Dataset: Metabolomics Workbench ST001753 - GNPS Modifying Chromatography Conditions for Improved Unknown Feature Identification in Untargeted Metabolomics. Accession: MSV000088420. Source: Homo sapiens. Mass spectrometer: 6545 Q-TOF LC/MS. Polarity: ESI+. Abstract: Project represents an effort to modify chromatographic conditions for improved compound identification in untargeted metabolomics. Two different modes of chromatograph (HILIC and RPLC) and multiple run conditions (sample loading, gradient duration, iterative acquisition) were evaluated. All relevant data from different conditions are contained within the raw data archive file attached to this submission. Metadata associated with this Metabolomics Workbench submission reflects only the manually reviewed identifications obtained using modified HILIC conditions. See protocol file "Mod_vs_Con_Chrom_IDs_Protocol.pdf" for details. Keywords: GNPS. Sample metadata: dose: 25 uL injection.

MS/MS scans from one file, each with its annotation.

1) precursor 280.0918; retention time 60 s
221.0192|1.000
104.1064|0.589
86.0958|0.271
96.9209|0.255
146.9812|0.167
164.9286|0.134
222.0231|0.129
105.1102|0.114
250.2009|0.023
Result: Best structure, with high confidence: Glycero-3-phosphocholine, C[N+](C)(C)CCOP(=O)([O-])OCC(O)CO (C8H20NO6P, [M+Na]+). Class: Glycerophospholipids.
Fragment ions: 221.0192: C5H11NaO6P+ (*CCOP(=O)([O-])OCC(O)CO) | 146.9812: C2H5NaO4P+ | 104.1064: C5H14NO+ choline | 86.0958: C5H12N+
Structure candidates for C8H20NO6P [M+Na]+, most likely first: Glycero-3-phosphocholine, C[N+](C)(C)CCOP(=O)([O-])OCC(O)CO 0.94 | not listed 0.06

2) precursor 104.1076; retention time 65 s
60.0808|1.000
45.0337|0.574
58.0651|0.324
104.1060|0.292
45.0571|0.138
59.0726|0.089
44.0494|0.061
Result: Choline, C5H14NO, [M]+, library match (level 2). SMILES C[N+](C)(C)CCO. Class: Organic nitrogen compounds > Organonitrogen compounds.
Fragment ions: 104.1060: C5H14NO+ precursor | 60.0808: C3H10N+ protonated trimethylamine | 58.0651: C3H8N+ dimethyliminium | 45.0337: C2H5O+ loss of C3H9N | 44.0494: C2H6N+ loss of C3H8O

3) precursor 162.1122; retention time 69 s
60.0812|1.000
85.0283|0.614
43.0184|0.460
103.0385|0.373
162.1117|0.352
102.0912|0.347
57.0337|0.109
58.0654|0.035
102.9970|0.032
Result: Composition C7H16NO3+; not identified further. Class: Organonitrogen compounds.
Fragment ions: 162.1117: C7H16NO3+ precursor | 103.0385: C4H7O3+ loss of C3H9N | 102.0912: C5H12NO+ loss of C2H4O2 | 85.0283: C4H5O2+ loss of C3H11NO | 60.0812: C3H10N+ | 57.0337: C3H5O+ | 43.0184: C2H3O+

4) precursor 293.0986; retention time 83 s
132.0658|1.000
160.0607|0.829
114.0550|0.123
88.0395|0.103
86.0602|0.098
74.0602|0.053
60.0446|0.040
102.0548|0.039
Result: Putatively EDTA (C10H16N2O8, [M+H]+): O=C(O)CN(CCN(CC(=O)O)CC(=O)O)CC(=O)O. (Organic acids and derivatives > Carboxylic acids and derivatives).
Fragment ions: 160.0607: C6H10NO4+ (*CCN(CC(=O)O)CC(=O)O) | 132.0658: C5H10NO3+ | 114.0550: C5H8NO2+ | 102.0548: C4H8NO2+ | 88.0395: C3H6NO2+ | 86.0602: C4H8NO+ | 74.0602: C3H8NO+ | 60.0446: C2H6NO+

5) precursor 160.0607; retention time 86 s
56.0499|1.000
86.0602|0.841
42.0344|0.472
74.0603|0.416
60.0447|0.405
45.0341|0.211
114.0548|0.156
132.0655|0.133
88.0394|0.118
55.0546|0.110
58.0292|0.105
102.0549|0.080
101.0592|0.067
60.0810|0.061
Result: Composition C6H10NO4+; not identified further. Class: Carboxylic acids and derivatives. Possibly an in-source product of 4.
Fragment ions: 132.0655: C5H10NO3+ loss of CO | 114.0548: C5H8NO2+ loss of CH2O2 | 102.0549: C4H8NO2+ loss of C2H2O2 | 101.0592: C5H9O2+ loss of CHNO2 | 88.0394: C3H6NO2+ loss of C3H4O2 | 86.0602: C4H8NO+ loss of C2H2O3 | 74.0603: C3H8NO+ loss of C3H2O3 | 60.0810: C3H10N+ loss of C3O4 | 60.0447: C2H6NO+ | 58.0292: C2H4NO+ | 56.0499: C3H6N+ | 55.0546: C4H7+ | 45.0341: C2H5O+ | 42.0344: C2H4N+

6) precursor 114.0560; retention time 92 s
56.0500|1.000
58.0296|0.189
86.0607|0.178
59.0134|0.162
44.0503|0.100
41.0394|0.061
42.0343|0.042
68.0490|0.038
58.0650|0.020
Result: Composition C5H8NO2+; not identified further.
Fragment ions: 86.0607: C4H8NO+ loss of CO | 59.0134: C2H3O2+ loss of C3H5N | 58.0296: C2H4NO+ loss of C3H4O | 56.0500: C3H6N+ loss of C2H2O2 | 44.0503: C2H6N+ loss of C3H2O2 | 42.0343: C2H4N+ loss of C3H4O2 | 41.0394: C3H5+ loss of C2H3NO2

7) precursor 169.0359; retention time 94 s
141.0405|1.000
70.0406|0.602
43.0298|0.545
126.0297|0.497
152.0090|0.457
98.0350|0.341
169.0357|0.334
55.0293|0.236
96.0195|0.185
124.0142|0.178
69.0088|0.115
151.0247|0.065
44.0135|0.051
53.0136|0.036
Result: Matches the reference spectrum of Uric acid. Formula C5H4N4O3, ion [M+H]+, structure O=c1[nH]c(=O)c2[nH]c(=O)[nH]c2[nH]1. Class: Imidazopyrimidines.
Fragment ions: 169.0357: C5H5N4O3+ precursor | 151.0247: C5H3N4O2+ loss of H2O | 141.0405: C4H5N4O2+ loss of CO | 126.0297: C4H4N3O2+ loss of HNCO | 124.0142: C4H2N3O2+ loss of CH3NO | 98.0350: C3H4N3O+ loss of C2HNO2 | 96.0195: C3H2N3O+ loss of C2H3NO2 | 69.0088: C2HN2O+ | 55.0293: C2H3N2+ | 53.0136: C2HN2+ | 44.0135: CH2NO+

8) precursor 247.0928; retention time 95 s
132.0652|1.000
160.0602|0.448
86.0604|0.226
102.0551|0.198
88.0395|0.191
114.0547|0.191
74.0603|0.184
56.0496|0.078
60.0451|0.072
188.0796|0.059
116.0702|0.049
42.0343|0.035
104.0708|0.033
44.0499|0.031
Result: Composition C9H15N2O6+; not identified further. Class: Carboxylic acids and derivatives.
Fragment ions: 160.0602: C6H10NO4+ loss of C3H5NO2 | 132.0652: C5H10NO3+ | 116.0702: C5H10NO2+ | 114.0547: C5H8NO2+ | 102.0551: C4H8NO2+ | 88.0395: C3H6NO2+ | 86.0604: C4H8NO+ | 74.0603: C3H8NO+ | 60.0451: C2H6NO+ | 56.0496: C3H6N+
Structure candidates, most likely first: O=C(O)CN(CO)CCN(CC(=O)O)CC(=O)O as [M+H-H2O]+ 0.17 | C=[N+](CCN(CC(=O)O)CC(=O)O)CC(=O)O as [M]+ 0.06 | not listed 0.77

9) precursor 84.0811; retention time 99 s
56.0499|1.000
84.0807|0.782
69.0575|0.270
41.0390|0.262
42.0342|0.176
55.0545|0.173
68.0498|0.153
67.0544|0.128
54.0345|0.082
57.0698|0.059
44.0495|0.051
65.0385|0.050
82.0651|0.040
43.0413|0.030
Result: Likely formula C5H9N ([M+H]+, ion C5H10N+).
Fragment ions: 84.0807: C5H10N+ precursor | 68.0498: C4H6N+ loss of CH4 | 67.0544: C5H7+ loss of NH3 | 57.0698: C4H9+ loss of HCN | 56.0499: C3H6N+ loss of C2H4 | 55.0545: C4H7+ loss of CH3N | 54.0345: C3H4N+ loss of C2H6 | 44.0495: C2H6N+ loss of C3H4 | 42.0342: C2H4N+ loss of C3H6 | 41.0390: C3H5+ loss of C2H5N

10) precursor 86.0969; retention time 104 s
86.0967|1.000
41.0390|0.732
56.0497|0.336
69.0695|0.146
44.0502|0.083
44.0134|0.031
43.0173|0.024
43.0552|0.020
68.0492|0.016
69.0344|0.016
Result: Likely formula C5H11N ([M+H]+, ion C5H12N+).
Fragment ions: 86.0967: C5H12N+ precursor | 69.0695: C5H9+ loss of NH3 | 56.0497: C3H6N+ loss of C2H6 | 44.0502: C2H6N+ loss of C3H6 | 41.0390: C3H5+ loss of C2H7N
Structure candidates for C5H11N [M+H]+, most likely first: Piperidine, C1CCNCC1 0.22 | pentan-3-imine, CCC(=N)CC 0.08 | 2-ethyl-3-methylaziridine, CCC1NC1C 0.06 | 2-ethyl-2-methylaziridine, CCC1(C)CN1 0.04 | 1-ethylcyclopropan-1-amine, CCC1(N)CC1 0.03 | not listed 0.57

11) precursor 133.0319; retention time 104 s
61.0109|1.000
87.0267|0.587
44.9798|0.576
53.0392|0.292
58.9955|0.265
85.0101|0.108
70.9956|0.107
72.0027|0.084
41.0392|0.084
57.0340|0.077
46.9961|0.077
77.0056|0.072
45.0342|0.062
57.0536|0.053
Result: Likely formula C5H8O2S ([M+H]+, ion C5H9O2S+).
Fragment ions: 87.0267: C4H7S+ loss of CH2O2 | 85.0101: C4H5S+ loss of CH4O2 | 77.0056: C2H5OS+ loss of C3H4O | 70.9956: C3H3S+ loss of C2H6O2 | 61.0109: C2H5S+ loss of C3H4O2 | 58.9955: C2H3S+ loss of C3H6O2 | 57.0340: C3H5O+ loss of C2H4OS | 53.0392: C4H5+ loss of CH4O2S | 46.9961: CH3S+ loss of C4H6O2 | 45.0342: C2H5O+ loss of C3H4OS | 44.9798: CHS+ loss of C4H8O2 | 41.0392: C3H5+ loss of C2H4O2S
Structure candidates for C5H8O2S [M+H]+, most likely first: 3-methylsulfanyloxolan-2-one, CSC1CCOC1=O 0.23 | not listed 0.77

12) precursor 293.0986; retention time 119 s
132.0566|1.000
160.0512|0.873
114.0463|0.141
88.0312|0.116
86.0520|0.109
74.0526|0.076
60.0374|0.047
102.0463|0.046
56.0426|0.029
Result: Best structure, with high confidence: EDTA, O=C(O)CN(CCN(CC(=O)O)CC(=O)O)CC(=O)O (C10H16N2O8, [M+H]+). Class: Carboxylic acids and derivatives.
Structure candidates for C10H16N2O8 [M+H]+, most likely first: EDTA, O=C(O)CN(CCN(CC(=O)O)CC(=O)O)CC(=O)O 0.94 | not listed 0.06

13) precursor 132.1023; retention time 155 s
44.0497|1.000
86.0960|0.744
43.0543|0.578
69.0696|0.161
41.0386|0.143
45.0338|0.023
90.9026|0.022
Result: Level 3: C6H13NO2 | [M+H]+ | Leucine or isomer | CC(C)CC(N)C(=O)O Alternative with the same formula: Norleucine (CCCCC(N)C(=O)O). Compound class: Carboxylic acids and derivatives.
Fragment ions: 86.0960: C5H12N+ loss of CH2O2 | 69.0696: C5H9+ loss of CH5NO2 | 44.0497: C2H6N+ loss of C4H8O2 | 43.0543: C3H7+ loss of C3H7NO2 | 41.0386: C3H5+ loss of C3H9NO2

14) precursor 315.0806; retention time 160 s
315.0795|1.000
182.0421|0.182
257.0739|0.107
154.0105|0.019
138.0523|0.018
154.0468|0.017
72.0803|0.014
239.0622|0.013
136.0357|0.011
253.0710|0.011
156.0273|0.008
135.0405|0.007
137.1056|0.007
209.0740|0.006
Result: [M+Na]+, C10H16N2O8, O=C(O)CN(CCN(CC(=O)O)CC(=O)O)CC(=O)O, EDTA [level 2]. Compound class: Organic acids and derivatives / Carboxylic acids and derivatives.
Fragment ions: 315.0795: C10H16N2NaO8+ precursor | 257.0739: C8H14N2NaO6+ loss of C2H2O2 | 239.0622: C8H12N2NaO5+ loss of C2H4O3 | 182.0421: C6H9NNaO4+ | 156.0273: C4H7NNaO4+ | 154.0105: C4H5NNaO4+ | 138.0523: C5H9NNaO2+ | 72.0803: C4H10N+

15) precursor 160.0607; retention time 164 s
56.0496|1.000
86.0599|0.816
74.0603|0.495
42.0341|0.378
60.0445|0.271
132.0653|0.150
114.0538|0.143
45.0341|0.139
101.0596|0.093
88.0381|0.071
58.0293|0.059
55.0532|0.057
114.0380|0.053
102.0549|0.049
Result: Likely formula C6H9NO4 ([M+H]+, ion C6H10NO4+). Class: Carboxylic acids and derivatives.
Fragment ions: 132.0653: C5H10NO3+ loss of CO | 114.0538: C5H8NO2+ loss of CH2O2 | 102.0549: C4H8NO2+ loss of C2H2O2 | 101.0596: C5H9O2+ loss of CHNO2 | 88.0381: C3H6NO2+ loss of C3H4O2 | 86.0599: C4H8NO+ loss of C2H2O3 | 74.0603: C3H8NO+ loss of C3H2O3 | 60.0445: C2H6NO+ | 58.0293: C2H4NO+ | 56.0496: C3H6N+ | 55.0532: C4H7+ | 45.0341: C2H5O+ | 42.0341: C2H4N+
Structure candidates, most likely first: 2-(2-oxomorpholin-4-yl)acetic acid, O=C(O)CN1CCOC(=O)C1 as [M+H]+ 0.32 | N-(2-hydroxyethyl)iminodiacetic acid, O=C(O)CN(CCO)CC(=O)O as [M+H-H2O]+ 0.23 | 4-(2-hydroxyethyl)morpholine-2,5-dione, O=C1CN(CCO)C(=O)CO1 as [M+H]+ 0.07 | not listed 0.38

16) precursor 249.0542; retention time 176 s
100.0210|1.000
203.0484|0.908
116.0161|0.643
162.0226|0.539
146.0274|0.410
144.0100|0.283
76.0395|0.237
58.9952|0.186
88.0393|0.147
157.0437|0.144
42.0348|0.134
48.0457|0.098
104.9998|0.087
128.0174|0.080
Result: Likely formula C8H12N2O5S ([M+H]+, ion C8H13N2O5S+). Class: Carboxylic acids and derivatives.
Fragment ions: 203.0484: C7H11N2O3S+ loss of CH2O2 | 162.0226: C5H8NO3S+ loss of C3H5NO2 | 157.0437: C6H9N2OS+ loss of C2H4O4 | 146.0274: C5H8NO2S+ | 144.0100: C5H6NO2S+ | 128.0174: C5H6NOS+ | 116.0161: C4H6NOS+ | 104.9998: C3H5O2S+ | 100.0210: C4H6NS+ | 88.0393: C3H6NO2+ | 76.0395: C2H6NO2+ | 58.9952: C2H3S+ | 48.0457: CH6NO+ | 42.0348: C2H4N+
Structure candidates for C8H12N2O5S [M+H]+, most likely first: CC1(C(=O)O)NC(C(=O)NCC(=O)O)CS1 (in silico) 0.17 | O=C(O)CNC(=O)C1CSCC(C(=O)O)N1 (in silico) 0.03 | not listed 0.80

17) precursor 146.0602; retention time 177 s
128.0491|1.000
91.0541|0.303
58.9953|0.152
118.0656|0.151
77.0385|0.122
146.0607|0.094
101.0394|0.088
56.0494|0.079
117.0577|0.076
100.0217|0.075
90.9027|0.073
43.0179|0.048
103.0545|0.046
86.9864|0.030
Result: Composition C9H8NO+; not identified further. Class: Isoquinolines and derivatives.
Fragment ions: 146.0607: C9H8NO+ precursor | 128.0491: C9H6N+ loss of H2O | 118.0656: C8H8N+ loss of CO | 103.0545: C8H7+ loss of HNCO | 101.0394: C8H5+ loss of CH3NO | 91.0541: C7H7+ loss of C2HNO | 77.0385: C6H5+ loss of C3H3NO | 43.0179: C2H3O+

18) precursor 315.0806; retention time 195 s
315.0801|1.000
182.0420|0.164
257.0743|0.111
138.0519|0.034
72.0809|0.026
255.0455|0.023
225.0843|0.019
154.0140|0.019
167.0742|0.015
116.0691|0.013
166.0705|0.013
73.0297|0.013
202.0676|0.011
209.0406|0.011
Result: Formula C10H16N2O8, ion [M+Na]+. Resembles EDTA (C(=O)(O)CN(CCN(CC(=O)O)CC(=O)O)CC(=O)O) but not peak for peak; possibly an isomer. Compound class: Organic acids and derivatives > Carboxylic acids and derivatives.
Fragment ions: 315.0801: C10H16N2NaO8+ precursor | 182.0420: C6H9NNaO4+ | 154.0140: C6H4NO4+ | 138.0519: C5H9NNaO2+ | 72.0809: C4H10N+

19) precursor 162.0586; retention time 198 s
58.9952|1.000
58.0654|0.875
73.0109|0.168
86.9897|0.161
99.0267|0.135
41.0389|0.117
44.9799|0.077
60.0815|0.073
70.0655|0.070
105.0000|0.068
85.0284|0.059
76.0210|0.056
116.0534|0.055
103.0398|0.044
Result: Composition C6H12NO2S+; not identified further. Class: Carboxylic acids and derivatives.
Fragment ions: 116.0534: C5H10NS+ loss of CH2O2 | 105.0000: C3H5O2S+ loss of C3H7N | 99.0267: C5H7S+ loss of CH5NO2 | 86.9897: C3H3OS+ loss of C3H9NO | 85.0284: C4H5O2+ loss of C2H7NS | 76.0210: C2H6NS+ loss of C4H6O2 | 73.0109: C3H5S+ loss of C3H7NO2 | 70.0655: C4H8N+ loss of C2H4O2S | 60.0815: C3H10N+ | 58.9952: C2H3S+ | 58.0654: C3H8N+ | 44.9799: CHS+ | 41.0389: C3H5+

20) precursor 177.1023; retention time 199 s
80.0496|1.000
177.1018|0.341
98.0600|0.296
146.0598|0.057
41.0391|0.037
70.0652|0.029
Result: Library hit: cotinine; C10H12N2O; [M+H]+; CN1C(=O)CCC1c1cccnc1. Class: Organoheterocyclic compounds / Pyridines and derivatives.
Fragment ions: 177.1018: C10H13N2O+ precursor | 146.0598: C9H8NO+ loss of CH5N | 98.0600: C5H8NO+ (*C1CCC(=O)N1C) | 80.0496: C5H6N+ (*c1cccnc1) | 70.0652: C4H8N+ pyrrolinium (proline/pyrrolidine immonium)

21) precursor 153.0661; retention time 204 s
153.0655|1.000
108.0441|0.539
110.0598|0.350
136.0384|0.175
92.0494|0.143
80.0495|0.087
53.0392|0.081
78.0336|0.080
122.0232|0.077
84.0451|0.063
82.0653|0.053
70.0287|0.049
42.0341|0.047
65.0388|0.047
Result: C7H8N2O2, seen as [M+H]+. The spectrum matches N1-Methyl-2-pyridone-5-carboxamide, Cn1cc(C(=N)O)ccc1=O (MSI level 2). Class: Organoheterocyclic compounds / Pyridines and derivatives.
Fragment ions: 153.0655: C7H9N2O2+ precursor | 136.0384: C7H6NO2+ loss of NH3 | 122.0232: C6H4NO2+ loss of CH5N | 110.0598: C6H8NO+ loss of HNCO | 108.0441: C6H6NO+ loss of CH3NO | 92.0494: C6H6N+ loss of CH3NO2 | 84.0451: C4H6NO+ loss of C3H3NO | 82.0653: C5H8N+ loss of C2HNO2 | 80.0495: C5H6N+ loss of C2H3NO2 | 78.0336: C5H4N+ loss of C2H5NO2 | 70.0287: C3H4NO+ loss of C4H5NO | 65.0388: C5H5+ loss of C2H4N2O2 | 53.0392: C4H5+ | 42.0341: C2H4N+

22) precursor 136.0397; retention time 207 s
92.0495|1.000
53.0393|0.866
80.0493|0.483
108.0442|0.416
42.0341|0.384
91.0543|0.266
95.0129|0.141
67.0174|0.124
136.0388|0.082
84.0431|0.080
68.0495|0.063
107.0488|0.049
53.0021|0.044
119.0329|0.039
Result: Composition C7H6NO2+; not identified further. Class: Pyridines and derivatives.
Fragment ions: 136.0388: C7H6NO2+ precursor | 108.0442: C6H6NO+ loss of CO | 95.0129: C5H3O2+ loss of C2H3N | 92.0495: C6H6N+ loss of CO2 | 80.0493: C5H6N+ loss of C2O2 | 67.0174: C4H3O+ loss of C3H3NO | 53.0393: C4H5+ loss of C3HNO2 | 53.0021: C3HO+ loss of C4H5NO

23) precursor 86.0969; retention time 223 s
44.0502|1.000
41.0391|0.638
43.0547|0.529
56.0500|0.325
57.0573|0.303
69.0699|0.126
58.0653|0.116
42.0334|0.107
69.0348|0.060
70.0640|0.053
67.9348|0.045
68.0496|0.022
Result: Likely formula C5H11N ([M+H]+, ion C5H12N+).
Fragment ions: 70.0640: C4H8N+ loss of CH4 | 69.0699: C5H9+ loss of NH3 | 58.0653: C3H8N+ loss of C2H4 | 56.0500: C3H6N+ loss of C2H6 | 44.0502: C2H6N+ loss of C3H6 | 43.0547: C3H7+ loss of C2H5N | 42.0334: C2H4N+ loss of C3H8 | 41.0391: C3H5+ loss of C2H7N
Structure candidates for C5H11N [M+H]+, most likely first: 1-propylaziridine, CCCN1CC1 0.05 | 3-methylbutan-1-imine, CC(C)CC=N 0.05 | pentan-2-imine, CCCC(C)=N 0.04 | not listed 0.86

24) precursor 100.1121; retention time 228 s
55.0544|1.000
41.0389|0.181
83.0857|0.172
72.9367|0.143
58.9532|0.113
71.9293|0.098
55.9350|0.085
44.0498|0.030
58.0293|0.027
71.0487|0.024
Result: Composition C6H14N+; not identified further. Class: Organonitrogen compounds.
Fragment ions: 83.0857: C6H11+ loss of NH3 | 55.0544: C4H7+ loss of C2H7N | 41.0389: C3H5+ loss of C3H9N

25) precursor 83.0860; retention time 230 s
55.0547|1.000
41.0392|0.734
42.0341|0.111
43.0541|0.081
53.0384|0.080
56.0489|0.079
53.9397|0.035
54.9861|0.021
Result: Composition C6H11+; not identified further.
Fragment ions: 55.0547: C4H7+ loss of C2H4 | 53.0384: C4H5+ loss of C2H6 | 43.0541: C3H7+ loss of C3H4 | 41.0392: C3H5+ loss of C3H6

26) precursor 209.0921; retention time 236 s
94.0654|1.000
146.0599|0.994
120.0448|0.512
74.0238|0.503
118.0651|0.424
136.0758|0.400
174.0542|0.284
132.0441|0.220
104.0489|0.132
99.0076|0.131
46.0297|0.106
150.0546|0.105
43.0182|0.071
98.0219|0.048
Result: [M+H]+, C10H12N2O3, OC(=O)C(N)CC(=O)c1ccccc1N, Kynurenine [level 2]. (Organic oxygen compounds > Organooxygen compounds).
Fragment ions: 174.0542: C10H8NO2+ loss of H2O + NH3 | 150.0546: C8H8NO2+ loss of C2H5NO | 146.0599: C9H8NO+ loss of CH5NO2 | 136.0758: C8H10NO+ (*CC(=O)c1ccccc1N) | 132.0441: C8H6NO+ loss of C2H7NO2 | 120.0448: C7H6NO+ (*C(=O)c1ccccc1N) | 118.0651: C8H8N+ loss of C2H5NO3 | 104.0489: C7H6N+ | 99.0076: C4H3O3+ | 94.0654: C6H8N+ (*c1ccccc1N) | 74.0238: C2H4NO2+ | 46.0297: CH4NO+ | 43.0182: C2H3O+

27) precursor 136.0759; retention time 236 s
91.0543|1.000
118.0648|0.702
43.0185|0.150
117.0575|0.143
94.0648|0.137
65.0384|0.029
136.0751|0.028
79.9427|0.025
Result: Composition C8H10NO+; not identified further. Class: Organooxygen compounds. May be an in-source fragment. Co-elutes with 26, which gives this ion as a fragment: possibly formed in the source.
Fragment ions: 136.0751: C8H10NO+ precursor | 118.0648: C8H8N+ loss of H2O | 94.0648: C6H8N+ loss of C2H2O | 91.0543: C7H7+ loss of CH3NO | 43.0185: C2H3O+ loss of C6H7N

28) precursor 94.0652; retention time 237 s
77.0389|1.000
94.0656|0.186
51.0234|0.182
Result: Composition C6H8N+; not identified further. Class: Benzene and substituted derivatives. May be an in-source fragment.
Fragment ions: 94.0656: C6H8N+ precursor | 77.0389: C6H5+ loss of NH3 | 51.0234: C4H3+ loss of C2H5N

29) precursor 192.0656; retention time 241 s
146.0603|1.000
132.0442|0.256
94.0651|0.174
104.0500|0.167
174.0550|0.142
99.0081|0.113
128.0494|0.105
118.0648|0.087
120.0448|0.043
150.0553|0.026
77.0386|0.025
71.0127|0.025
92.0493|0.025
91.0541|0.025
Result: Likely formula C10H9NO3 ([M+H]+, ion C10H10NO3+).
Fragment ions: 174.0550: C10H8NO2+ loss of H2O | 146.0603: C9H8NO+ loss of CH2O2 | 132.0442: C8H6NO+ loss of C2H4O2 | 128.0494: C9H6N+ loss of CH2O2 + H2O | 120.0448: C7H6NO+ loss of C3H4O2 | 118.0648: C8H8N+ loss of C2H2O3 | 104.0500: C7H6N+ loss of C3H4O3 | 99.0081: C4H3O3+ loss of C6H7N | 94.0651: C6H8N+ loss of C4H2O3

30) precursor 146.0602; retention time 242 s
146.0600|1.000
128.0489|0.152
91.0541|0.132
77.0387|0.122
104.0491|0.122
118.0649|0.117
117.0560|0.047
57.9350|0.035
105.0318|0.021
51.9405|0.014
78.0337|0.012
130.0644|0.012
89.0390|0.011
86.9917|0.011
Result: Composition C9H8NO+; not identified further. Class: Quinolines and derivatives. May be an in-source fragment.
Fragment ions: 146.0600: C9H8NO+ precursor | 128.0489: C9H6N+ loss of H2O | 118.0649: C8H8N+ loss of CO | 105.0318: C7H5O+ loss of C2H3N | 104.0491: C7H6N+ loss of C2H2O | 91.0541: C7H7+ loss of C2HNO | 89.0390: C7H5+ loss of C2H3NO | 78.0337: C5H4N+ loss of C4H4O | 77.0387: C6H5+ loss of C3H3NO

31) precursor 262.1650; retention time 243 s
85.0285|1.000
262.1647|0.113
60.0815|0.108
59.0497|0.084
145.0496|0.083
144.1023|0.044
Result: CAR 5:0;O, C12H23NO5, [M+H]+; acylcarnitine by its class-specific fragments.
Fragment ions: 262.1647: C12H24NO5+ precursor | 145.0496: C6H9O4+ | 144.1023: C7H14NO2+ | 85.0285: C4H5O2+ | 60.0815: C3H10N+ | 59.0497: C3H7O+

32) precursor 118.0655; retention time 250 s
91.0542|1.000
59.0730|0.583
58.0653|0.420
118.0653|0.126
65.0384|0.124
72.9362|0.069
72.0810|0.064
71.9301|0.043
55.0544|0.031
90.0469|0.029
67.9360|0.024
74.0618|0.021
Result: Composition C8H8N+; not identified further. Class: Indoles and derivatives.
Fragment ions: 118.0653: C8H8N+ precursor | 91.0542: C7H7+ loss of HCN | 65.0384: C5H5+ loss of C3H3N

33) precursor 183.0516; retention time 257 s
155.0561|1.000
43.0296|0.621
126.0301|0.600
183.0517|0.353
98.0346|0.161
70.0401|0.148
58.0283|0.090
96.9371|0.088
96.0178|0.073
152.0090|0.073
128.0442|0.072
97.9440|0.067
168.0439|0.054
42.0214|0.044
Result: Tentative: 1-methyluric acid (C6H6N4O3, [M+H]+), c12[nH]c(=O)[nH]c1c(=O)n(C)c(=O)[nH]2, or a close isomer. Class: Organoheterocyclic compounds > Imidazopyrimidines.
Fragment ions: 183.0517: C6H7N4O3+ precursor | 155.0561: C5H7N4O2+ loss of CO | 128.0442: C4H6N3O2+ loss of C2HNO | 126.0301: C4H4N3O2+ loss of C2H3NO | 98.0346: C3H4N3O+ loss of C3H3NO2 | 96.0178: C3H2N3O+ loss of C3H5NO2 | 58.0283: C2H4NO+
